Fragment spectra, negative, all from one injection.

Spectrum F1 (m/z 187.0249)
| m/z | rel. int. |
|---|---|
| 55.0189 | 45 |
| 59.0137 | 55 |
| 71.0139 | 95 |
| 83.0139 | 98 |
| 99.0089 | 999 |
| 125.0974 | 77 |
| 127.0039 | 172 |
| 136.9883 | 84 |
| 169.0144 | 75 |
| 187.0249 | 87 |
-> Assigned ions: 127.0039 C5H3O4-, 99.0089 C4H3O3-. Ion formula C7H7O6-; adduct and structure open. Collision energy 27.5.

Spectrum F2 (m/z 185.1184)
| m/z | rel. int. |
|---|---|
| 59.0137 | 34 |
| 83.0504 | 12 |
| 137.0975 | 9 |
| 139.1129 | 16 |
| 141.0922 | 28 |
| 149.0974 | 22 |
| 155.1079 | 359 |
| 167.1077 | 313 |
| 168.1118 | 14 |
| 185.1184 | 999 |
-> Assigned ions: 167.1077 C10H15O2-, 155.1079 C9H15O2-, 149.0974 C10H13O-, 141.0922 C8H13O2-, 139.1129 C9H15O-, 59.0137 C2H3O2-. Likely formula C10H18O3 ([M-H]-, ion C10H17O3-). Collision energy 27.5.

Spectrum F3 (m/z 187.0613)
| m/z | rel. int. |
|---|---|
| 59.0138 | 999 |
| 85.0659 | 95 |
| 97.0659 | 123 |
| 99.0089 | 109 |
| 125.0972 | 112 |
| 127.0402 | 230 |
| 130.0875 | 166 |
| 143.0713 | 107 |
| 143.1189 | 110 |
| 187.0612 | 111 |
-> Assigned ions: 143.0713 C7H11O3-, 127.0402 C6H7O3-, 99.0089 C4H3O3-, 97.0659 C6H9O-, 85.0659 C5H9O-, 59.0138 C2H3O2-. Ion formula C8H11O5-; adduct and structure open. Collision energy 27.5.

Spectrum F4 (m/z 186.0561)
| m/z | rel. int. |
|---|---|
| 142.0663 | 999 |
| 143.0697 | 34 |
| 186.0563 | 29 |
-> Likely formula C11H9NO2 ([M-H]-, ion C11H8NO2-). Likely class: Indoles and derivatives. Collision energy 27.5.
Structure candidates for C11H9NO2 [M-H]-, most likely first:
  Indoleacrylic acid, O=C(O)C=Cc1c[nH]c2ccccc12 36%
  none of these 64%

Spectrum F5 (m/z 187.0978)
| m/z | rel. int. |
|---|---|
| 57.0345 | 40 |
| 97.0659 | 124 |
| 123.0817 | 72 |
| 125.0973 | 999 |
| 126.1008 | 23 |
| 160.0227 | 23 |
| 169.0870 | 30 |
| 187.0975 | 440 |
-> Peaks explained: 169.0870 C9H13O3-, 125.0973 C8H13O-, 123.0817 C8H11O-, 97.0659 C6H9O-, 57.0345 C3H5O-. Azelaic acid, C9H16O4, [M-H]-, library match (level 2). SMILES O=C(O)CCCCCCCC(=O)O In shorthand, FA 9:1;O2. Belongs to Fatty Acyls. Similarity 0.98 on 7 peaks. Collision energy 27.5.

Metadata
Study organism: Raphanus sativus
MS platform: Q Exactive
Project: Reference metabolome of Raphanus sativus, several tissues, redundant spectra removed
